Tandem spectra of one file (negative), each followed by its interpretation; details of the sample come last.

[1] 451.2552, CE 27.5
59.0139=100 [C2H3O2-]
451.2552=99 [C21H39O10- (precursor)]
89.0245=86 [C3H5O3-]
71.0139=66 [C3H3O2-]
289.2024=46 [C15H29O5-]
101.0245=42 [C4H5O3-]
119.0352=34 [C4H7O4-]
113.0247=22 [C5H5O3-]
179.0566=17 [C6H11O6-]
85.0296=17 [C4H5O2-]
391.0931=9
161.0458=8 [C6H9O5-]
111.0090=6
331.0703=6
What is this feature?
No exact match. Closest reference: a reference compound, CCCCCCCCCCCCOC1OC(CO)C(OC2OC(CO)C(O)C(O)C2O)C(O)C1O ([M-H]- 509.2967), shifted by -58.0419 (-C3H6O). (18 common, 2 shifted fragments) Formula C21H40O10, [M-H]-. The link is tentative.

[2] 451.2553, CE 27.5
451.2552=100 [C21H39O10- (precursor)]
59.0139=85 [C2H3O2-]
89.0245=74 [C3H5O3-]
71.0139=63 [C3H3O2-]
101.0245=37 [C4H5O3-]
289.2024=36 [C15H29O5-]
119.0351=32 [C4H7O4-]
113.0246=27 [C5H5O3-]
179.0564=17 [C6H11O6-]
85.0295=16 [C4H5O2-]
161.0455=8 [C6H9O5-]
149.0457=6 [C5H9O5-]
73.0294=5 [C3H5O2-]
131.0352=5 [C5H7O4-]
Identity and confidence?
The ion is C21H39O10-.

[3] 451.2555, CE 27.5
451.2560=100 [C21H39O10- (precursor)]
59.0139=88 [C2H3O2-]
71.0139=79 [C3H3O2-]
89.0246=60 [C3H5O3-]
101.0245=45 [C4H5O3-]
289.2019=40 [C15H29O5-]
113.0246=31 [C5H5O3-]
119.0351=31 [C4H7O4-]
85.0296=25 [C4H5O2-]
73.0295=23 [C3H5O2-]
161.0457=14 [C6H9O5-]
179.0565=13 [C6H11O6-]
83.0138=6 [C4H3O2-]
99.0091=6 [C4H3O3-]
Which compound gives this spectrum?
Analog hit: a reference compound | CCCCCCCCCCCCOC1OC(CO)C(OC2OC(CO)C(O)C(O)C2O)C(O)C1O | [M-H]- | delta -58.0419 | -C3H6O. (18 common, 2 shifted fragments) Ion C21H39O10-, neutral C21H40O10.

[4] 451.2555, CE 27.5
59.0139=100 [C2H3O2-]
89.0246=82 [C3H5O3-]
71.0139=80 [C3H3O2-]
289.2024=55 [C15H29O5-]
101.0246=47 [C4H5O3-]
451.2555=44 [C21H39O10- (precursor)]
119.0352=37 [C4H7O4-]
113.0247=28 [C5H5O3-]
73.0296=24 [C3H5O2-]
179.0563=23 [C6H11O6-]
85.0296=19 [C4H5O2-]
161.0457=13 [C6H9O5-]
83.0141=7 [C4H3O2-]
96.9602=7
What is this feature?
Likely formula C21H40O10 ([M-H]-, ion C21H39O10-).

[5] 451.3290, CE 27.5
451.3292=100 [C24H43N4O4- (precursor)]
83.0503=25 [C5H7O-]
225.1610=11 [C12H21N2O2-]
81.0347=9 [C5H5O-]
433.3185=5 [C24H41N4O3- loss of H2O]
224.1770=5 [C12H22N3O-]
333.2299=4 [C18H29N4O2-]
207.1504=4 [C12H19N2O-]
125.0722=3 [C6H9N2O-]
242.1875=2 [C12H24N3O2-]
324.2656=2 [C18H34N3O2-]
143.0828=1 [C6H11N2O2-]
367.2712=1 [C19H35N4O3- loss of C5H8O]
What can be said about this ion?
The ion is C24H43N4O4-.

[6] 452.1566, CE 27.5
145.0297=100 [C9H5O2-]
109.0170=53 [C5H3NO2-•]
59.0138=46 [C2H3O2-]
113.0245=46 [C5H5O3-]
272.0931=34 [C15H14NO4-]
89.0245=32 [C3H5O3-]
71.0139=31 [C3H3O2-]
421.1137=27 [C20H21O10- loss of CH5N]
117.0347=26 [C8H5O-]
163.0403=23 [C9H7O3-]
228.1029=19 [C14H14NO2-]
207.1027=18 [C12H15O3-]
85.0295=17 [C4H5O2-]
94.0300=17 [C5H4NO-]
Best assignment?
Likely formula C21H27NO10 ([M-H]-, ion C21H26NO10-).

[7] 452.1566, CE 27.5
109.0171=100 [C5H3NO2-•]
59.0139=76 [C2H3O2-]
89.0246=59 [C3H5O3-]
145.0298=55 [C9H5O2-]
71.0139=47 [C3H3O2-]
228.1032=37 [C14H14NO2-]
113.0246=36 [C5H5O3-]
101.0245=27 [C4H5O3-]
272.0930=24 [C15H14NO4-]
119.0353=21 [C4H7O4-]
212.0720=20 [C13H10NO2-]
196.0771=18 [C13H10NO-]
85.0296=17 [C4H5O2-]
258.0775=16 [C14H12NO4-]
What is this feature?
Ion formula probably C21H26NO10-.

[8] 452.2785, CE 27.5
255.2332=100 [C16H31O2-]
78.9591=20 [O3P-]
452.2786=20 [C21H43NO7P- (precursor)]
196.0382=9 [C5H11NO5P-]
256.2369=7
140.0120=5 [C2H7NO4P-]
Best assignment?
lysophosphatidylethanolamine; LPE 16:0; C21H44NO7P; [M-H]-. Branching and the place of the chain on the backbone are not determined.

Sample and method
Species named by the depositors: Lygodium japonicum
Instrument: Q Exactive
Project: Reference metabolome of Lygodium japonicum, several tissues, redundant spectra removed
